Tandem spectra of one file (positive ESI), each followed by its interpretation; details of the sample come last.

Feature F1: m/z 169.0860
43.0178	6	C2H3O+
67.0543	4
81.0699	23	C6H9+ (loss of C3H4O3)
95.0491	4
95.0855	5	C7H11+ (loss of C2H2O3)
97.0648	4
109.0284	4	C6H5O2+ (loss of C3H8O)
109.0647	100	C7H9O+ (loss of C2H4O2)
111.0442	10	C6H7O2+ (loss of C3H6O)
111.0916	4
113.0602	4
123.0805	40
127.0753	9	C7H11O2+ (loss of C2H2O)
137.0235	3
141.0546	3
141.0914	6	C8H13O2+ (loss of CO)
142.1337	3
151.0392	6
151.0755	5	C9H11O2+ (loss of H2O)
152.0704	3
155.8977	3
169.0861	35	precursor
Best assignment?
Likely formula C9H12O3 ([M+H]+, ion C9H13O3+). (p = 0.81). Elutes at 1.4 min.
Chance of each structure for C9H12O3 [M+H]+: 3-methyl-2-(3-oxobutyl)-2H-furan-5-one, CC(=O)CCC1OC(=O)C=C1C 27%; 3,5-dimethyl-5-(2-oxopropyl)furan-2-one, CC(=O)CC1(C)C=C(C)C(=O)O1 14%; CC(=O)CCC1=C(C)COC1=O (in silico) 5%; other 54%

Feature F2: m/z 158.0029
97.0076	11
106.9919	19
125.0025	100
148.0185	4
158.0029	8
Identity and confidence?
Unassigned. Elutes at 1.4 min.

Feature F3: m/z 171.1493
45.0398	2
46.0651	12	C2H8N+
57.0700	2	C4H9+
69.0697	2	C5H9+
72.0443	16	C3H6NO+ (loss of C6H13N)
81.0698	2	C6H9+ (loss of C3H10N2O)
83.0855	9	C6H11+ (loss of C3H8N2O)
89.0709	35	C3H9N2O+ (loss of C6H10)
97.0649	3	C6H9O+ (loss of C3H10N2)
111.0441	4
111.0803	5	C7H11O+ (loss of C2H8N2)
124.0349	1
125.0594	3
125.0704	2
125.0958	3	C8H13O+ (loss of CH6N2)
130.0079	4
148.0187	8
153.0546	4
153.0910	2
153.1275	2
156.0933	2
171.1491	100	precursor
Identity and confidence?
Likely formula C9H18N2O ([M+H]+, ion C9H19N2O+). (p = 0.96). Elutes at 1.4 min.
Chance of each structure for C9H18N2O [M+H]+: 3-Cyclohexyl-1,1-dimethylurea, CN(C)C(=O)NC1CCCCC1 44%; other 56%

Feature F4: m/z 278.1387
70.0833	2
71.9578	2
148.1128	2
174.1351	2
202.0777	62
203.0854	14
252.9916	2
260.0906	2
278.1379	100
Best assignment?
Unknown. Elutes at 1.4 min.

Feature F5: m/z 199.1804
47.9080	3
74.0964	90	C4H12N+
81.0701	3
97.0648	5	C6H9O+
100.0757	35	C5H10NO+ (loss of C6H13N)
107.0856	3
112.0483	3
123.0805	4
125.0028	17
139.0388	4
139.0757	5
141.0547	4
150.1376	4
153.0911	4
154.8689	3
158.0030	15
163.0867	4
176.0134	11
181.0492	3
181.0858	6
181.0968	5
199.1805	100	precursor
What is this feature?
Likely formula C11H22N2O ([M+H]+, ion C11H23N2O+). Likely class: Organic carbonic acids and derivatives. (p = 0.94). Elutes at 1.5 min.
Chance of each structure for C11H22N2O [M+H]+: 3-cyclohexyl-1,1-diethylurea, CCN(CC)C(=O)NC1CCCCC1 46%; other 54%

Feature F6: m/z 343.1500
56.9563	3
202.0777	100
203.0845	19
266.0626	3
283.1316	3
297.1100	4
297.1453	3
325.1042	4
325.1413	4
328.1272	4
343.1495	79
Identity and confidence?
Unknown. Elutes at 1.5 min.

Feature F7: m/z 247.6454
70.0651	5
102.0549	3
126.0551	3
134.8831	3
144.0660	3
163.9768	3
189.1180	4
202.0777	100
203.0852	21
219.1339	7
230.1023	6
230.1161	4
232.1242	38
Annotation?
No annotation. Elutes at 1.5 min.

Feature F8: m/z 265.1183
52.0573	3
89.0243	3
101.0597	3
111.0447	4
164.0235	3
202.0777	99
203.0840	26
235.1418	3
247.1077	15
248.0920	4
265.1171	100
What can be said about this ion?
No annotation. Elutes at 1.5 min.

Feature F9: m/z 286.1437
140.0818	1
201.0907	1
202.0777	20
203.0847	5
212.1283	1
226.1436	7
229.0860	1	C14H13O3+ (loss of C3H7N)
240.0866	1
286.1441	100	precursor
Identity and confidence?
Tentative composition C17H20NO3+. (p = 0.59). Elutes at 1.5 min.

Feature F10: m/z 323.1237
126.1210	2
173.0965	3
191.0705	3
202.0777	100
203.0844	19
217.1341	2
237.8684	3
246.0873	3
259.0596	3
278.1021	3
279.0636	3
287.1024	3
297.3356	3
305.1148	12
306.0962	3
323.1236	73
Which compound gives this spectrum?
No annotation. Elutes at 1.5 min.

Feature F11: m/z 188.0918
43.9920	7
60.0444	32	C2H6NO+
69.0335	15	C4H5O+
69.0701	8	C5H9+
83.0492	17	C5H7O+
84.0444	18	C4H6NO+
86.0601	13	C4H8NO+
86.0965	15	C5H12N+
110.0601	15	C6H8NO+ (loss of C2H6O3)
111.0440	33	C6H7O2+ (loss of C2H7NO2)
126.0551	17	C6H8NO2+ (loss of C2H6O2)
128.0706	65	C6H10NO2+ (loss of C2H4O2)
129.0549	12	C6H9O3+ (loss of C2H5NO)
132.1020	8	C6H14NO2+ (loss of C2O2)
146.0813	16	C6H12NO3+ (loss of C2H2O)
163.9404	8
164.9412	9
170.0813	45	C8H12NO3+ (loss of H2O)
170.1180	7
181.9512	12
182.9533	9
188.0919	100	precursor
What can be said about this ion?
The ion is C8H14NO4+. (p = 0.99). Elutes at 1.5 min.

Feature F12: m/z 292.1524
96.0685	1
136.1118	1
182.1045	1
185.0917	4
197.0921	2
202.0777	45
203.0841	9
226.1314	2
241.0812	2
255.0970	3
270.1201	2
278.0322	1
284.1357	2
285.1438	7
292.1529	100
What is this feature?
Unassigned. Elutes at 1.5 min.

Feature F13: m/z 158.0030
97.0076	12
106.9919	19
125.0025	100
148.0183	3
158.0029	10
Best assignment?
Unassigned. Elutes at 1.5 min.

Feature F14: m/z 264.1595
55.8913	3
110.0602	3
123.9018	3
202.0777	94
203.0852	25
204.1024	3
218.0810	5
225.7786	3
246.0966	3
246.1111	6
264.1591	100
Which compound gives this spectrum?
No annotation. Elutes at 1.5 min.

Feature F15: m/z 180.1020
72.0807	2	C4H10N+
76.0509	2
86.0963	6
134.0965	6	C9H12N+ (loss of CH2O2)
136.0757	4	C8H10NO+ (loss of C2H4O)
138.0915	2	C8H12NO+ (loss of C2H2O)
148.0757	3	C9H10NO+ (loss of CH4O)
150.9257	2
152.0705	4	C8H10NO2+ (loss of C2H4)
162.0551	4
162.0914	38	C10H12NO+ (loss of H2O)
163.0955	2
167.1902	1
174.9853	6
180.1020	100	precursor
What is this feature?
Likely formula C10H13NO2 ([M+H]+, ion C10H14NO2+). (p = 0.82). Elutes at 1.5 min.
Chance of each structure for C10H13NO2 [M+H]+: fusaric acid, CCCCc1ccc(C(=O)O)nc1 7%; CC(O)=C1CC(=O)C2=C1CCCN2 6%; other 87%

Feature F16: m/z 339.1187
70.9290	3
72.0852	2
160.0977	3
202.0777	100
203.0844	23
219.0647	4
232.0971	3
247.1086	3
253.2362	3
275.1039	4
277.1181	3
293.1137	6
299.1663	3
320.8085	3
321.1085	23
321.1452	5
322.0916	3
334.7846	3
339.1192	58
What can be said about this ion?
No annotation. Elutes at 1.5 min.

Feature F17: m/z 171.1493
46.0651	18	C2H8N+
69.0698	3	C5H9+
72.0444	12	C3H6NO+ (loss of C6H13N)
83.0493	2	C5H7O+ (loss of C4H12N2)
83.0856	12	C6H11+ (loss of C3H8N2O)
89.0709	38	C3H9N2O+ (loss of C6H10)
93.0697	2	C7H9+ (loss of C2H10N2O)
97.0648	3	C6H9O+ (loss of C3H10N2)
97.1012	2	C7H13+ (loss of C2H6N2O)
107.0854	4	C8H11+ (loss of CH8N2O)
111.0441	9
111.0803	7	C7H11O+ (loss of C2H8N2)
111.0849	2
125.0238	2
125.0596	5
125.0959	3	C8H13O+ (loss of CH6N2)
130.0077	4
147.9451	2
148.0188	9
153.0545	6
153.0911	3
171.1491	100	precursor
Which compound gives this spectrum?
Likely formula C9H18N2O ([M+H]+, ion C9H19N2O+). (p = 0.97). Elutes at 1.5 min.
Chance of each structure for C9H18N2O [M+H]+: 3-Cyclohexyl-1,1-dimethylurea, CN(C)C(=O)NC1CCCCC1 44%; other 56%

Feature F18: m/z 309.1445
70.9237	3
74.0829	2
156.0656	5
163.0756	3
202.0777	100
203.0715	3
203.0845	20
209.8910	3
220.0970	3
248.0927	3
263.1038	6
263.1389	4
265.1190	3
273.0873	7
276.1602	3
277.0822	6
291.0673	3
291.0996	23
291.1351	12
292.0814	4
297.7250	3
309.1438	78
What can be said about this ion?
No confident match or formula. Elutes at 1.6 min.

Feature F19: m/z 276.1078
84.0444	4	C4H6NO+
96.0446	2
98.0600	5	C5H8NO+
126.0549	23	C6H8NO2+
127.0389	2
138.0550	100	C7H8NO2+
144.0655	25	C6H10NO3+
168.0655	23	C8H10NO3+
186.0761	21	C8H12NO4+ (loss of C3H6O3)
202.0777	27
203.0841	6
226.8935	2
252.8730	3
276.1070	8	precursor
Best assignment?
The ion is C11H18NO7+. Likely class: Organooxygen compounds. (p = 0.96). Elutes at 1.6 min.

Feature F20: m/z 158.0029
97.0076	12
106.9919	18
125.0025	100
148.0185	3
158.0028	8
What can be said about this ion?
Unknown. Elutes at 1.6 min.

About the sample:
Listed for the study as a whole: Synechococcus, environmental samples
Instrument: Orbitrap Exploris 480
Sample: material: DOM extract with high algal extract (45 ug); method: Pos mode, MS2, Orbitrap Exploris 480, C18
Dataset: DOM Interlab Ring Trial LCMS - Lab 26
